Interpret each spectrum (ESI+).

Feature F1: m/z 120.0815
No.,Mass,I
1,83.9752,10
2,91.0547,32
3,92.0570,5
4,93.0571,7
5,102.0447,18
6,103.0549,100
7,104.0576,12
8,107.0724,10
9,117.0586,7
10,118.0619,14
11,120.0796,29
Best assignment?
Composition C8H10N+; not identified further. Possibly formed in the source. RT = 0.6 min.
Assigned peaks: 120.0796 = precursor; 103.0549 = C8H7+ loss of NH3; 91.0547 = C7H7+ loss of CH3N

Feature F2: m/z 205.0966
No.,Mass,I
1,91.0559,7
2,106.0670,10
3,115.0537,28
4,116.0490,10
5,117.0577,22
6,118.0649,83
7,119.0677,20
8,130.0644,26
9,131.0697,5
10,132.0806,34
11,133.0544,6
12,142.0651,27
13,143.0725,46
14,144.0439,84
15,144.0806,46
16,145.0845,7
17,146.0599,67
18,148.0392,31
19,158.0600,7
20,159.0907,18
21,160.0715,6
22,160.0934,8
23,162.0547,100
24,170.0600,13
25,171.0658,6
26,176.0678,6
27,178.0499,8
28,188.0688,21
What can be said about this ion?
Composition C11H13N2O2+; not identified further. RT = 0.9 min.
Assigned peaks: 170.0600 = C11H8NO+ loss of H2O + NH3; 162.0547 = C9H8NO2+ loss of C2H5N; 158.0600 = C10H8NO+ loss of CH5NO; 148.0392 = C8H6NO2+ loss of C3H7N; 146.0599 = C9H8NO+ loss of C2H5NO; 144.0806 = C10H10N+ loss of CH3NO2; 144.0439 = C9H6NO+ loss of C2H7NO; 143.0725 = C10H9N+•; 142.0651 = C10H8N+ loss of CH5NO2; 132.0806 = C9H10N+ loss of C2H3NO2; 130.0644 = C9H8N+ loss of C2H5NO2; 118.0649 = C8H8N+ loss of C3H5NO2; 117.0577 = C8H7N+•; 116.0490 = C8H6N+ loss of C3H7NO2; 115.0537 = C9H7+ loss of C2H6N2O2

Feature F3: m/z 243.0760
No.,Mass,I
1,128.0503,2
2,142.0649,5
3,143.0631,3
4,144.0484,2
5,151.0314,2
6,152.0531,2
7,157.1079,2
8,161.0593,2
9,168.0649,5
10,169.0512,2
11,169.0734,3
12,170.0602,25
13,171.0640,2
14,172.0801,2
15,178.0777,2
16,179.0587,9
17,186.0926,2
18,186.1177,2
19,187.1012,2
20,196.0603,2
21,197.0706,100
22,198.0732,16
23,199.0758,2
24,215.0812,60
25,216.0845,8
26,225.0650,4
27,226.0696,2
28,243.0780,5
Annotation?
C13H11N2O3+; most likely C13H10N2O3 as [M+H]+. No structure assigned. RT = 2.6 min.
Assigned peaks: 243.0780 = precursor; 225.0650 = C13H9N2O2+ loss of H2O; 215.0812 = C12H11N2O2+ loss of CO; 197.0706 = C12H9N2O+ loss of CH2O2; 170.0602 = C11H8NO+ loss of C2H3NO2; 142.0649 = C10H8N+
Possible structures for C13H10N2O3 [M+H]+ (probability): 8% Cc1nc(C(=O)O)cc2c1[nH]c1ccc(O)cc12 (in silico); 4% 5-(6-hydroxy-1H-indol-3-yl)-1H-pyrrole-2-carboxylic acid, O=C(O)c1ccc(-c2c[nH]c3cc(O)ccc23)[nH]1; 3% Cc1nc(C(=O)O)cc2c1[nH]c1cc(O)ccc12 (in silico); 3% 5-(4-hydroxy-1H-indol-3-yl)-1H-pyrrole-2-carboxylic acid, O=C(O)c1ccc(-c2c[nH]c3cccc(O)c23)[nH]1; 82% other

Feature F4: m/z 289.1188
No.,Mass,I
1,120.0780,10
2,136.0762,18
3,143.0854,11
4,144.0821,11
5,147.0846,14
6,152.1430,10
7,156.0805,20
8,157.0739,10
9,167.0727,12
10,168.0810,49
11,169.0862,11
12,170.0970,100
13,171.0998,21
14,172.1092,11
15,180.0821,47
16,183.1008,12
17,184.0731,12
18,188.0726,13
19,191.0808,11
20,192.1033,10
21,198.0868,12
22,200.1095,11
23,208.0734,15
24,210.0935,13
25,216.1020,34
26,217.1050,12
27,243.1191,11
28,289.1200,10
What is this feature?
C15H17N2O4+; most likely C15H16N2O4 as [M+H]+. No structure assigned. RT = 2.9 min.
Assigned peaks: 289.1200 = precursor; 216.1020 = C13H14NO2+ loss of C2H3NO2; 208.0734 = C11H12O4+•; 192.1033 = C11H14NO2+ loss of C4H3NO2; 191.0808 = C10H11N2O2+ loss of C5H6O2; 184.0731 = C9H12O4+•; 180.0821 = C13H10N+; 170.0970 = C12H12N+; 168.0810 = C12H10N+; 167.0727 = C12H9N+•; 156.0805 = C11H10N+; 144.0821 = C10H10N+; 143.0854 = C11H11+; 136.0762 = C8H10NO+
Possible structures for C15H16N2O4 [M+H]+ (probability): 49% O=C(O)CCC1NC(C(=O)O)Cc2c1[nH]c1ccccc21; 9% O=C(O)CCC1(C(=O)O)NCCc2c1[nH]c1ccccc21; 42% other

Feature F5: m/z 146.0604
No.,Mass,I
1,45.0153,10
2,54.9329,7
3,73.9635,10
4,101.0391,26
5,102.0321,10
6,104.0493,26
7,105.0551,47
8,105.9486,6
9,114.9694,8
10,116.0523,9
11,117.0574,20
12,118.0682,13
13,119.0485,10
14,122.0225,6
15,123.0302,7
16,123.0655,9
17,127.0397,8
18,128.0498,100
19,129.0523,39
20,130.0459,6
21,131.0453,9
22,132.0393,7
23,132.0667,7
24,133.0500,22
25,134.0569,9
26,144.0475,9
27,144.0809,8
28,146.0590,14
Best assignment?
Composition C9H8NO+; not identified further. RT = 3.0 min.
Assigned peaks: 146.0590 = precursor; 128.0498 = C9H6N+ loss of H2O; 119.0485 = C8H7O+ loss of HCN; 117.0574 = C8H7N+•; 104.0493 = C7H6N+ loss of C2H2O; 101.0391 = C8H5+ loss of CH3NO

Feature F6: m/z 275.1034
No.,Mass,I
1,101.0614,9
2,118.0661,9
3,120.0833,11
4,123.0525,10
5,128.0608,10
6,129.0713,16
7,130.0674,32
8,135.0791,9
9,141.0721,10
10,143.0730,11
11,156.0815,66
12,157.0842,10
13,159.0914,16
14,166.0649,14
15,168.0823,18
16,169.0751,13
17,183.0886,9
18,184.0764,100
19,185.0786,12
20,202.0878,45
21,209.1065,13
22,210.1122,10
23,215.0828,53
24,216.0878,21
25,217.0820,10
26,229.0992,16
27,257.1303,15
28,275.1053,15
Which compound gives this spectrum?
Formula only (level 4): C14H14N2O4, [M+H]+. RT = 3.2 min.
Assigned peaks: 275.1053 = precursor; 229.0992 = C13H13N2O2+ loss of CH2O2; 215.0828 = C12H11N2O2+ loss of C2H4O2; 202.0878 = C12H12NO2+ loss of C2H3NO2; 184.0764 = C12H10NO+ loss of C2H5NO3; 168.0823 = C12H10N+; 166.0649 = C12H8N+; 159.0914 = C10H11N2+; 156.0815 = C11H10N+; 143.0730 = C10H9N+•; 129.0713 = C10H9+; 118.0661 = C8H8N+

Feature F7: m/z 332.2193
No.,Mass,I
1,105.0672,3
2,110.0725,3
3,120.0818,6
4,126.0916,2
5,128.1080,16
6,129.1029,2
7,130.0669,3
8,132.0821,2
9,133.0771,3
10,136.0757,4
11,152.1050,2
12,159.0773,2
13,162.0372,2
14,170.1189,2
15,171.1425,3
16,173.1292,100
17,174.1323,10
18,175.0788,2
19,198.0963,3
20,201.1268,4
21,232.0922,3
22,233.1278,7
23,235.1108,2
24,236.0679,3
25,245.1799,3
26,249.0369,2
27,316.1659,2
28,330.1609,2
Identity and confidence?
C15H30N3O5+; most likely C15H29N3O5 as [M+H]+. No structure assigned. RT = 3.3 min.
Assigned peaks: 233.1278 = C13H17N2O2+ loss of C2H13NO3; 173.1292 = C8H17N2O2+; 128.1080 = C7H14NO+; 120.0818 = C8H10N+

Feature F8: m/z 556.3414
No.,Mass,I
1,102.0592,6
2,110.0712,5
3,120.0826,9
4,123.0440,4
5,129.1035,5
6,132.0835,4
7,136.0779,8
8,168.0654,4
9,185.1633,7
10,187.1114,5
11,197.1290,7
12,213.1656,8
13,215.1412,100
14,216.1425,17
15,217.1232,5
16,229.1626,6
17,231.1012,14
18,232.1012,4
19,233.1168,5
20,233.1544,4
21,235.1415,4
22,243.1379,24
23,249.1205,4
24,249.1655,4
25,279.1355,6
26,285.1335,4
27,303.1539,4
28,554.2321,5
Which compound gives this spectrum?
No confident match or formula. RT = 3.8 min

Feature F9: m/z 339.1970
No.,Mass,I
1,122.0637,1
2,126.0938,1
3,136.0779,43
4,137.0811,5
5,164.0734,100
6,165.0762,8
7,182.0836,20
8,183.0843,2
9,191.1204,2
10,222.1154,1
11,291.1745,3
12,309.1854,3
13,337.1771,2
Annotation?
No confident match or formula. RT = 4.7 min

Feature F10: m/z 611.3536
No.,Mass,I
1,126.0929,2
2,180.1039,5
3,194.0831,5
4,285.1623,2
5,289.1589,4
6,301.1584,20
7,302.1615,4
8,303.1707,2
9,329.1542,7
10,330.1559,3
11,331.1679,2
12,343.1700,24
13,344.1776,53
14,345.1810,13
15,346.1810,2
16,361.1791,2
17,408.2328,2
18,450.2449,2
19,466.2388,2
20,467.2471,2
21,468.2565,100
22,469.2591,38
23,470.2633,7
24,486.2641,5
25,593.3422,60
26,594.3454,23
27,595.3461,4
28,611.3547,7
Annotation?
Unassigned. RT = 5.1 min

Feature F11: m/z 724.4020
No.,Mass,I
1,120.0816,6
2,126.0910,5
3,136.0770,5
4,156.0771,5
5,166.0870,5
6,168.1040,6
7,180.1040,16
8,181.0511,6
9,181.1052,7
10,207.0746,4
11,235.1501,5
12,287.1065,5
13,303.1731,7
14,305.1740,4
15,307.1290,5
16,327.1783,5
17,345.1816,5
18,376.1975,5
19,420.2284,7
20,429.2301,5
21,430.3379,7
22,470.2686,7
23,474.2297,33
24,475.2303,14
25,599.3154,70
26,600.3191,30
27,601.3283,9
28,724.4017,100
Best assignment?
Formula C41H50FN7O4 ([M+H]+), rings plus double bonds: 20. No structure assigned. RT = 5.3 min.
Assigned peaks: 724.4017 = precursor; 599.3154 = C34H40FN6O3+; 376.1975 = C18H26N5O4+; 180.1040 = C7H15FNO3+; 168.1040 = C6H15FNO3+; 156.0771 = C6H10N3O2+; 126.0910 = C7H12NO+

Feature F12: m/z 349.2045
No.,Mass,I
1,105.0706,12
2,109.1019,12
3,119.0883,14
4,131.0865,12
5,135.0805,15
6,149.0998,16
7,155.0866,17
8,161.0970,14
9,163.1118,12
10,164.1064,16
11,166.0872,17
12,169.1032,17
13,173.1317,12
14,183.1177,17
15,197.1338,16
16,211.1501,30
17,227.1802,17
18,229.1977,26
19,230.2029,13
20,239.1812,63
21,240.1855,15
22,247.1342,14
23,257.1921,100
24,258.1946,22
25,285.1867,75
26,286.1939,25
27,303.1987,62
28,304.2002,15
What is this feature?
C20H29O5+; most likely C20H28O5 as [M+H]+. No structure assigned. RT = 5.5 min.
Assigned peaks: 286.1939 = C19H26O2+•; 285.1867 = C19H25O2+ loss of CH2O2 + H2O; 257.1921 = C18H25O+ loss of C2H4O4; 247.1342 = C15H19O3+; 239.1812 = C18H23+; 227.1802 = C17H23+; 197.1338 = C15H17+; 183.1177 = C14H15+; 173.1317 = C13H17+; 163.1118 = C11H15O+; 161.0970 = C11H13O+; 155.0866 = C12H11+; 135.0805 = C9H11O+; 131.0865 = C10H11+; 109.1019 = C8H13+; 105.0706 = C8H9+
Possible structures for C20H28O5 [M+H]+ (probability): 14% Gibberellin A53, C=C1CC23CC1(O)CCC2C1(C)CCCC(C)(C(=O)O)C1C3C(=O)O; 13% C=C1CC23CC1CCC2C1(CO)CCCC(C)(C(=O)O)C1C3C(=O)O; 8% Gibberellin A14, C=C1CC23CC1CCC2C1(C)CCC(O)C(C)(C(=O)O)C1C3C(=O)O; 4% C=C1CC23CC1CCC2C1(C)CCCC(C)(C(=O)O)C1(O)C3C(=O)O; 61% other

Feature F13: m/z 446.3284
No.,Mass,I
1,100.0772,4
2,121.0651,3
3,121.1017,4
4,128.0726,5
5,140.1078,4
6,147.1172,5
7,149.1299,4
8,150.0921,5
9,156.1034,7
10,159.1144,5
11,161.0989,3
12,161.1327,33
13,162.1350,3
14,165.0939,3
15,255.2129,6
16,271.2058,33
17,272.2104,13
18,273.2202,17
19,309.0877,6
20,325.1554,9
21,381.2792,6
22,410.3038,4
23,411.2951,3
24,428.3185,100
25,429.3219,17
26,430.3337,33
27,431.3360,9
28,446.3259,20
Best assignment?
Composition C27H44NO4+; not identified further. Class: Steroids and steroid derivatives. RT = 5.8 min.
Assigned peaks: 446.3259 = precursor; 428.3185 = C27H42NO3+ loss of H2O; 410.3038 = C27H40NO2+ loss of 2 H2O; 381.2792 = C26H37O2+ loss of CH7NO2; 273.2202 = C19H29O+; 271.2058 = C19H27O+; 255.2129 = C19H27+; 161.1327 = C12H17+; 150.0921 = C9H12NO+; 147.1172 = C11H15+; 121.1017 = C9H13+

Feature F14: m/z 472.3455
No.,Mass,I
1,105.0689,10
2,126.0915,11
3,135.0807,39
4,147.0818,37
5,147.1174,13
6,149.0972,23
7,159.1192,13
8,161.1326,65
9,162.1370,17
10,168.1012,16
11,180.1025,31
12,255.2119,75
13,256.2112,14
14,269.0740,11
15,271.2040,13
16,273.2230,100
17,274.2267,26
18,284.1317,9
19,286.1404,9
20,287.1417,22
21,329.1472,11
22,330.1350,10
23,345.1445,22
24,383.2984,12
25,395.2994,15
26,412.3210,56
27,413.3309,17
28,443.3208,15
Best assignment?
Composition C29H46NO4+; not identified further. RT = 5.9 min.
Assigned peaks: 413.3309 = C27H43NO2+•; 412.3210 = C27H42NO2+ loss of C2H4O2; 273.2230 = C19H29O+; 255.2119 = C19H27+; 180.1025 = C10H14NO2+; 168.1012 = C9H14NO2+; 161.1326 = C12H17+; 149.0972 = C10H13O+; 147.1174 = C11H15+; 147.0818 = C10H11O+; 135.0807 = C9H11O+; 126.0915 = C7H12NO+

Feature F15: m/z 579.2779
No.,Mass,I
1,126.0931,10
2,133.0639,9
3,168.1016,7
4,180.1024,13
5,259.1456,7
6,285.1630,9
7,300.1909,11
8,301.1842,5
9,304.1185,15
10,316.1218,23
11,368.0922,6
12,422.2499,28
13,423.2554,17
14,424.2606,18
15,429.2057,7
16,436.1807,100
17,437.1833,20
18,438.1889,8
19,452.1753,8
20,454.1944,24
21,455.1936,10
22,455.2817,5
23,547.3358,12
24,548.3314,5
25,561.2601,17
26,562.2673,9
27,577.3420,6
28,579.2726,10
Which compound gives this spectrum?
Unassigned. RT = 6.1 min

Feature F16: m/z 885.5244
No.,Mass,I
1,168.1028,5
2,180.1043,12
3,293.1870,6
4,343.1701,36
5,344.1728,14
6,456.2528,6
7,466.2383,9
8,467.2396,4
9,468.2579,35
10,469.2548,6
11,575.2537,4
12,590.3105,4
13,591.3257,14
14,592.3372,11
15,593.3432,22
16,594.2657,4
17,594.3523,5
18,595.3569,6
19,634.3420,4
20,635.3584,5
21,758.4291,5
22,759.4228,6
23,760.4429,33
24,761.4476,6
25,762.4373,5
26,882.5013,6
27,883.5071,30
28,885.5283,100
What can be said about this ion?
No annotation. RT = 6.3 min

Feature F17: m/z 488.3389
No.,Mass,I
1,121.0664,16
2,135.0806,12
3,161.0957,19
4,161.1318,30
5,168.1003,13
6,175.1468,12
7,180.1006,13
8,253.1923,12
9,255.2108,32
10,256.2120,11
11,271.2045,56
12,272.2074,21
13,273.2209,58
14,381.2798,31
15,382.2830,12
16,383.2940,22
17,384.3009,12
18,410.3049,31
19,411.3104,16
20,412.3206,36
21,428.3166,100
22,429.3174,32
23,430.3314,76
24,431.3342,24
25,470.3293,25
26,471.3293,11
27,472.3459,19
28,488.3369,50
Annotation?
Composition C29H46NO5+; not identified further. RT = 6.4 min.
Assigned peaks: 488.3369 = precursor; 470.3293 = C29H44NO4+ loss of H2O; 430.3314 = C27H44NO3+ loss of C2H2O2; 428.3166 = C27H42NO3+ loss of C2H4O2; 412.3206 = C27H42NO2+ loss of C2H4O3; 411.3104 = C24H43O5+ loss of C5H3N; 410.3049 = C27H40NO2+ loss of C2H6O3; 384.3009 = C26H40O2+•; 383.2940 = C26H39O2+; 381.2798 = C26H37O2+; 273.2209 = C19H29O+; 271.2045 = C19H27O+; 255.2108 = C19H27+; 161.1318 = C12H17+; 161.0957 = C11H13O+; 135.0806 = C9H11O+

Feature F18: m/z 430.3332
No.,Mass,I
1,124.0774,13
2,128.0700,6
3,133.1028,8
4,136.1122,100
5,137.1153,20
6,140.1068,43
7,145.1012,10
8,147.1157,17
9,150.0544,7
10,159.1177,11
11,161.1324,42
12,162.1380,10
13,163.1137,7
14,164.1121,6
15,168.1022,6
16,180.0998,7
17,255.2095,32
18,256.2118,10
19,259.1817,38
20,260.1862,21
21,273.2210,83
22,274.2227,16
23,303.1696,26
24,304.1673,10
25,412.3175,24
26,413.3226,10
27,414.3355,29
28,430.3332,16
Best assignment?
Composition C27H44NO3+; not identified further. Possibly formed in the source. RT = 6.5 min.
Assigned peaks: 430.3332 = precursor; 273.2210 = C19H29O+; 168.1022 = C9H14NO2+; 161.1324 = C12H17+; 159.1177 = C12H15+; 150.0544 = C8H8NO2+; 145.1012 = C11H13+; 140.1068 = C8H14NO+; 136.1122 = C9H14N+; 128.0700 = C6H10NO2+

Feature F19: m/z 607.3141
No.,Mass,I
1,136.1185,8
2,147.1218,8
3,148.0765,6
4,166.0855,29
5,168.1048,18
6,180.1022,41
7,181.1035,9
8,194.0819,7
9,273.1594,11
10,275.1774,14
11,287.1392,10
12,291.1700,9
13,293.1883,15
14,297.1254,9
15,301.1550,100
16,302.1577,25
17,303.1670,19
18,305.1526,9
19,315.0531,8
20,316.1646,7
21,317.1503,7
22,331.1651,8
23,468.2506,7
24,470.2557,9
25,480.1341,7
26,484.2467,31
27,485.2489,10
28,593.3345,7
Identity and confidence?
C33H43N4O7+; most likely C33H42N4O7 as [M+H]+. No structure assigned. Class: Tetrapyrroles and derivatives. RT = 6.6 min.
Assigned peaks: 470.2557 = C27H36NO6+; 468.2506 = C26H34N3O5+; 331.1651 = C18H23N2O4+; 317.1503 = C17H21N2O4+; 316.1646 = C17H22N3O3+; 303.1670 = C12H23N4O5+; 301.1550 = C17H21N2O3+; 297.1254 = C17H17N2O3+; 293.1883 = C16H25N2O3+; 291.1700 = C16H23N2O3+; 287.1392 = C16H19N2O3+; 275.1774 = C16H23N2O2+; 273.1594 = C16H21N2O2+; 194.0819 = C10H12NO3+; 180.1022 = C10H14NO2+; 166.0855 = C7H10N4O+•; 148.0765 = C9H10NO+
Possible structures for C33H42N4O7 [M+H]+ (probability): 5% C=CC1=C(C)C(Cc2[nH]c(Cc3[nH]c(C=C4NC(=O)C(C)C4CC)c(C)c3CC(O)C(=O)O)c(CCC(=O)O)c2C)NC1=O; 4% C=CC1=C(C)C(Cc2[nH]c(Cc3[nH]c(C=C4NC(=O)C(C)C4CCO)c(C)c3CCC(=O)O)c(CCC(=O)O)c2C)NC1=O; 3% C=CC1=C(C)C(Cc2[nH]c(Cc3[nH]c(CC4NC(=O)C(C)=C4C(C)O)c(C)c3CCC(=O)O)c(CCC(=O)O)c2C)NC1=O (in silico); 88% other

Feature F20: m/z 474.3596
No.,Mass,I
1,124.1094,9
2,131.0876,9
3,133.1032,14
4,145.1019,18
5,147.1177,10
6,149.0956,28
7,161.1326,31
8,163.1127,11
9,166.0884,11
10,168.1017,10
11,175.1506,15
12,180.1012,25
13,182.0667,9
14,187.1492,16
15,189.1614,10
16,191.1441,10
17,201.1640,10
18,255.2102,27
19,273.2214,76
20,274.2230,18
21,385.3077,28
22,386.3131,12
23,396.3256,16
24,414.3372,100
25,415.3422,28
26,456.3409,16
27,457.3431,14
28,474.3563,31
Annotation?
Composition C29H48NO4+; not identified further. RT = 6.7 min.
Assigned peaks: 474.3563 = precursor; 414.3372 = C27H44NO2+ loss of C2H4O2; 396.3256 = C27H42NO+ loss of C2H6O3; 273.2214 = C19H29O+; 255.2102 = C19H27+; 201.1640 = C15H21+; 191.1441 = C13H19O+; 187.1492 = C14H19+; 180.1012 = C10H14NO2+; 168.1017 = C9H14NO2+; 163.1127 = C11H15O+; 161.1326 = C12H17+; 149.0956 = C10H13O+; 147.1177 = C11H15+; 145.1019 = C11H13+

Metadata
Listed for the study as a whole: Homo sapiens, Rattus norvegicus
Mass spectrometer: maXis
Preparation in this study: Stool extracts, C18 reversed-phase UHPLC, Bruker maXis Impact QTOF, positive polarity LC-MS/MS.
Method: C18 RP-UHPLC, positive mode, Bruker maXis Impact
Material: stool
Project: Global Stool Dataset - C18-LC-MS/MS Positive polarity
Tags: Stool
Repository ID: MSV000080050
